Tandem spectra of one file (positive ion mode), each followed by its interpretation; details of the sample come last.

add_spectrum(spectrum="S1", precursor=182.0479, z="1+", msms=[(182.0481, 451, "precursor"), (139.9820, 56), (136.0427, 635, "C4H10NO2S+ (CH2O2 lost)"), (116.9659, 30), (56.0498, 1000, "C3H6N+")])
-> Composition C5H12NO4S+; not identified further. Class: Carboxylic acids and derivatives. May be an in-source fragment. Confidence 1.00. RT = 155 s

add_spectrum(spectrum="S2", precursor=194.0480, z="1+", msms=[(194.0475, 133, "precursor"), (188.9252, 62), (153.1208, 44), (148.0425, 1000, "C5H10NO2S+ (CH2O2 lost)"), (135.0443, 95), (105.9963, 52, "C2H4NO2S+ (C4H8O2 lost)"), (84.0444, 59, "C4H6NO+"), (67.0544, 88, "C5H7+"), (58.0654, 54, "C3H8N+"), (56.0873, 40), (56.0497, 43, "C3H6N+")])
-> Ion C6H12NO4S+, likely [M+H]+ of C6H11NO4S; structure open. Class: Carboxylic acids and derivatives. Confidence 0.90. RT = 159 s.
Chance of each structure for C6H11NO4S [M+H]+: 2-amino-3-prop-2-enylsulfonylpropanoic acid, C=CCS(=O)(=O)CC(N)C(=O)O (in silico), p=0.07; 5-methyl-1,1-dioxo-1,4-thiazinane-3-carboxylic acid, CC1CS(=O)(=O)CC(C(=O)O)N1, p=0.03; none of these, p=0.90

add_spectrum(spectrum="S3", precursor=146.0923, z="1+", msms=[(146.0923, 1000, "precursor"), (136.0506, 105), (129.0659, 36, "C5H9N2O2+ (NH3 lost)"), (128.1068, 23), (128.0817, 69, "C5H10N3O+ (H2O lost)"), (111.0551, 30, "C5H7N2O+ (H2O + NH3 lost)"), (104.0705, 628, "C4H10NO2+ (CH2N2 lost)"), (101.0598, 72), (100.0393, 199, "C4H6NO2+ (CH6N2 lost)"), (87.0440, 243, "C4H7O2+ (CH5N3 lost)"), (86.0599, 134, "C4H8NO+ (CH4N2O lost)"), (84.0806, 24), (60.0559, 63), (55.0545, 23)])
-> Ion C5H12N3O2+, likely [M+H]+ of C5H11N3O2; structure open. Confidence 0.94. RT = 160 s.
Chance of each structure for C5H11N3O2 [M+H]+: 4-guanidinobutanoic acid, NC(N)=NCCCC(=O)O, p=0.22; none of these, p=0.78

add_spectrum(spectrum="S4", precursor=204.0978, z="1+", msms=[(145.0495, 327, "C6H9O4+ (CH5N3 lost)"), (144.1020, 46), (85.0283, 1000, "C4H5O2+"), (60.0810, 239, "C3H10N+")])
-> Composition C7H14N3O4+; not identified further. Another ion of the same compound would help confirm this. Confidence 0.92. RT = 164 s

add_spectrum(spectrum="S5", precursor=158.0446, z="1+", msms=[(158.0460, 28, "precursor"), (153.0127, 27), (135.0034, 53), (131.9748, 26), (130.0497, 136, "C5H8NO3+ (CO lost)"), (129.9789, 64), (125.0024, 596), (113.9636, 36), (112.0756, 48), (112.0394, 55, "C5H6NO2+ (CH2O2 lost)"), (111.9683, 75), (106.9917, 171), (97.0075, 142), (84.0443, 1000, "C4H6NO+ (C2H2O3 lost)")])
-> Composition C6H8NO4+; not identified further. Confidence 0.93. RT = 165 s.
Chance of each structure: 2-amino-5-formyloxy-5-oxopentanoic acid, NC(CCC(=O)OC=O)C(=O)O as [M+H-H2O]+, p=0.18; 2-oxo-2-(5-oxopyrrolidin-2-yl)acetic acid, O=C1CCC(C(=O)C(=O)O)N1 as [M+H]+, p=0.04; none of these, p=0.78

add_spectrum(spectrum="S6", precursor=128.0453, z="1+", msms=[(128.0454, 932, "precursor"), (123.0138, 96), (118.0348, 123), (111.0189, 55, "C4H3N2O2+ (NH3 lost)"), (105.0031, 270), (100.0756, 166), (100.0242, 286), (96.0191, 109, "C3H2N3O+ (CH4O lost)"), (86.9924, 94), (85.0396, 256, "C3H5N2O+ (HNCO lost)"), (82.0651, 478), (69.0083, 67, "C2HN2O+ (C2H5NO lost)"), (58.0290, 830, "C2H4NO+ (C2H2N2O lost)"), (57.0450, 1000, "C2H5N2+ (C2HNO2 lost)")])
-> Ion C4H6N3O2+, likely [M+H]+ of C4H5N3O2; structure open. Confidence 0.97. RT = 184 s

add_spectrum(spectrum="S7", precursor=148.0966, z="1+", msms=[(148.0966, 238, "precursor"), (130.0500, 695), (130.0286, 177), (130.0080, 79), (102.0913, 1000, "C5H12NO+ (CH2O2 lost)"), (102.0549, 893, "C4H8NO2+ (C2H6O lost)"), (97.0075, 171), (84.0443, 955, "C4H6NO+ (C2H8O2 lost)"), (74.0600, 305, "C3H8NO+ (C3H6O2 lost)"), (74.0237, 186, "C2H4NO2+ (C4H10O lost)"), (58.0654, 692, "C3H8N+ (C3H6O3 lost)"), (56.0498, 378, "C3H6N+ (C3H8O3 lost)")])
-> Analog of threonine (CC(O)C(N)C(=O)O); mass difference +28.0313, +C2H4. That gives C6H13NO3 ([M+H]+). The formula is firmer than the structure. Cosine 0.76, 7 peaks. RT = 188 s

add_spectrum(spectrum="S8", precursor=118.0861, z="1+", msms=[(118.0861, 1000, "precursor"), (114.9561, 17), (100.1120, 19), (100.0244, 56), (94.9436, 48), (90.0105, 49), (83.0729, 121), (82.0651, 240, "C5H8N+ (2 H2O lost)"), (76.9330, 90), (72.0808, 267, "C4H10N+ (CH2O2 lost)"), (59.0732, 82), (58.0653, 56, "C3H8N+ (C2H4O2 lost)"), (55.9346, 18), (55.0545, 42, "C4H7+ (CH5NO2 lost)")])
-> Composition C5H12NO2+; not identified further. Confidence 1.00. RT = 192 s

add_spectrum(spectrum="S9", precursor=167.0562, z="1+", msms=[(167.0562, 1000, "precursor"), (157.0999, 18), (142.0612, 62), (124.0505, 151, "C5H6N3O+ (HNCO lost)"), (107.0854, 28), (84.9594, 22), (55.9053, 15)])
-> Ion C6H7N4O2+, likely [M+H]+ of C6H6N4O2; structure open. Confidence 0.93. RT = 393 s.
Chance of each structure for C6H6N4O2 [M+H]+: 7-methylxanthine, Cn1cnc2nc(O)nc(O)c21, p=0.16; 8-Methylxanthine, Cc1nc2[nH]c(=O)[nH]c(=O)c2[nH]1, p=0.09; 9-Methylxanthine, Cn1cnc2c(=O)[nH]c(=O)[nH]c21, p=0.05; 5-amino-3-methylimidazo[4,5-d][1,3]oxazin-7-one, Cn1cnc2c(=O)oc(N)nc21, p=0.03; none of these, p=0.67

add_spectrum(spectrum="S10", precursor=400.1815, z="1+", msms=[(383.1566, 23), (337.1506, 49, "C15H21N4O5+ (CH5NO2 lost)"), (268.1289, 73, "C12H18N3O4+"), (240.1340, 161, "C11H18N3O3+"), (232.1286, 77, "C9H18N3O4+"), (215.1022, 31), (133.0607, 1000, "C4H9N2O3+"), (87.0552, 97, "C3H7N2O+"), (72.0808, 400, "C4H10N+"), (70.0287, 26)])
-> Ion C16H26N5O7+, likely [M+H]+ of C16H25N5O7; structure open. Class: Polypeptides. Confidence 0.95. RT = 432 s

add_spectrum(spectrum="S11", precursor=263.1385, z="1+", msms=[(263.1387, 1000, "precursor"), (219.0976, 166), (204.0655, 715, "C11H10NO3+ (C3H9N lost)"), (192.2466, 27), (186.0548, 254, "C11H8NO2+ (C3H11NO lost)"), (176.0705, 105, "C10H10NO2+ (C4H9NO lost)"), (158.0605, 137, "C10H8NO+"), (138.9721, 28), (60.0811, 474, "C3H10N+")])
-> Composition C14H19N2O3+; not identified further. Confidence 0.99. RT = 434 s.
Chance of each structure for C14H18N2O3 [M]+: C[N+](C)(C)C(Cc1c[nH]c2ccc(O)cc12)C(=O)[O-], p=0.10; none of these, p=0.90

add_spectrum(spectrum="S12", precursor=515.2097, z="1+", msms=[(498.1846, 144), (480.1735, 111, "C20H26N5O9+ (H2O + NH3 lost)"), (383.1546, 218), (382.1716, 184), (354.1771, 97, "C15H24N5O5+"), (337.1507, 324, "C15H21N4O5+"), (268.1291, 308, "C12H18N3O4+"), (248.0876, 540, "C8H14N3O6+"), (240.1338, 575, "C11H18N3O3+"), (231.0608, 338, "C8H11N2O6+"), (214.1181, 179, "C9H16N3O3+"), (87.0553, 244, "C3H7N2O+"), (72.0808, 1000, "C4H10N+"), (70.0288, 177, "C3H4NO+")])
-> Ion C20H31N6O10+, likely [M+H]+ of C20H30N6O10; structure open. Class: Polypeptides. Confidence 0.98. RT = 441 s.
Chance of each structure for C20H30N6O10 [M+H]+: CC(C)C(NC(=O)CNC(=O)C1CCC(=O)N1)C(=O)NC(CC(N)=O)C(=O)NC(CC(=O)O)C(=O)O (in silico), p=0.17; none of these, p=0.83

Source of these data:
Species: Homo sapiens
Sample metadata: method: LC-MS/MS positive, data-dependent MS2 setting IE0; material: serum
Project: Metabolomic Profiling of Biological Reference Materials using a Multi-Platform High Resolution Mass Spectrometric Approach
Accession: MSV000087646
